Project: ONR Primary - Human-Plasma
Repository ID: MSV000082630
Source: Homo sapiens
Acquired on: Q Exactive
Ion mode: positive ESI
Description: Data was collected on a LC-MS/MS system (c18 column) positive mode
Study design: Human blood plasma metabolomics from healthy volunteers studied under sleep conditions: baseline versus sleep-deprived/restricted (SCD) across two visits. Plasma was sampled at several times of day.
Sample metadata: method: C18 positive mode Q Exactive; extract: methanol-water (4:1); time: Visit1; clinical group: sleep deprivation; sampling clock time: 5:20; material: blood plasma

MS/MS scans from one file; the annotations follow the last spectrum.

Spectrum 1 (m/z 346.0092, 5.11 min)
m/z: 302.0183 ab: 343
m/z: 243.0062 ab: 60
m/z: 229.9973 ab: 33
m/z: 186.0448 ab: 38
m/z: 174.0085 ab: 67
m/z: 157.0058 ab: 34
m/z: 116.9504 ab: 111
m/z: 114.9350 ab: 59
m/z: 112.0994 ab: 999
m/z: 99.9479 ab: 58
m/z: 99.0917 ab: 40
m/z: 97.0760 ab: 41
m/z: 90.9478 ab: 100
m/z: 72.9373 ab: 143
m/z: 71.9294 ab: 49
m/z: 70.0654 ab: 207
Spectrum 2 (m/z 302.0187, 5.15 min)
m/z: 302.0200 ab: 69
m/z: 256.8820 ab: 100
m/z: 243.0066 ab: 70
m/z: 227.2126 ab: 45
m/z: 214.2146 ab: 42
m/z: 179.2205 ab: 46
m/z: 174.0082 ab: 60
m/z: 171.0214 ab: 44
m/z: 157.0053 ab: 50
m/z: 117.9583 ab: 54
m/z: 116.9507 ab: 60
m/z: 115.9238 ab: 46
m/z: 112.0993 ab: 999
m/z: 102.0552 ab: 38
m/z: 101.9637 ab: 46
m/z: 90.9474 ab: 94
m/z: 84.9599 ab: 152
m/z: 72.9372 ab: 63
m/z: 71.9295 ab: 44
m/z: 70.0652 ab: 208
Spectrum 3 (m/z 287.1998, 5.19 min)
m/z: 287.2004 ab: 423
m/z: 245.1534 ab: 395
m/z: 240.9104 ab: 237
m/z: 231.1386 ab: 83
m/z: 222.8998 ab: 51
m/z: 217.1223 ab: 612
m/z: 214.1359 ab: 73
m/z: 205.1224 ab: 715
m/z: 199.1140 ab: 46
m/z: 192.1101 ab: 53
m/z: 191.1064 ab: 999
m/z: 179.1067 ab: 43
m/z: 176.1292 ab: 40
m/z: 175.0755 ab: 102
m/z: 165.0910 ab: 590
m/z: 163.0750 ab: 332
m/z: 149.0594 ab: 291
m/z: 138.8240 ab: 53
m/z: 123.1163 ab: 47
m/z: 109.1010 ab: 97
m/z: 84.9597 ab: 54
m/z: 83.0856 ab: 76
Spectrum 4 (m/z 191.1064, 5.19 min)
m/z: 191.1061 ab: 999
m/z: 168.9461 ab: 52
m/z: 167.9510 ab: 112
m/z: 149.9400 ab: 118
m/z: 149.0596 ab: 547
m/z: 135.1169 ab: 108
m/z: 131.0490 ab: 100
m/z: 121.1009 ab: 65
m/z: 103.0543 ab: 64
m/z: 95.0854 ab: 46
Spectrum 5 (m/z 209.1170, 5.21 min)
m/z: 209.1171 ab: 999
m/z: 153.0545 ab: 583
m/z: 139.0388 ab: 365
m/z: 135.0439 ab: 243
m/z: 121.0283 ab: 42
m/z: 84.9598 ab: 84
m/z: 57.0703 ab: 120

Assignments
1 (346.0092): No annotation.
2 (302.0187): No annotation.
3 (287.1998): Composition C19H27O2+; not identified further. Class: Prenol lipids.
Assigned peaks: 287.2004 C19H27O2+ precursor; 245.1534 C16H21O2+; 231.1386 C15H19O2+; 217.1223 C14H17O2+; 205.1224 C13H17O2+; 191.1064 C12H15O2+; 179.1067 C11H15O2+; 175.0755 C11H11O2+; 165.0910 C10H13O2+; 163.0750 C10H11O2+; 149.0594 C9H9O2+; 123.1163 C9H15+; 109.1010 C8H13+; 83.0856 C6H11+
4 (191.1064): Composition C12H15O2+; not identified further. Confidence 1.00.
Assigned peaks: 191.1061 C12H15O2+ precursor; 149.0596 C9H9O2+; 135.1169 C10H15+; 131.0490 C9H7O+; 121.1009 C9H13+; 103.0543 C8H7+; 95.0854 C7H11+
Chance of each structure for C12H14O2 [M+H]+: Isopropyl cinnamate, CC(C)OC(=O)C=Cc1ccccc1, p=36%; Propyl cinnamate, CCCOC(=O)C=Cc1ccccc1, p=16%; 3-[4-(methylethyl)phenyl]prop-2-enoic acid, CC(C)c1ccc(C=CC(=O)O)cc1, p=3%; none of these, p=45%
5 (209.1170): Composition C12H17O3+; not identified further.
Assigned peaks: 209.1171 C12H17O3+ precursor; 153.0545 C8H9O3+; 139.0388 C7H7O3+; 135.0439 C8H7O2+; 121.0283 C7H5O2+; 57.0703 C4H9+
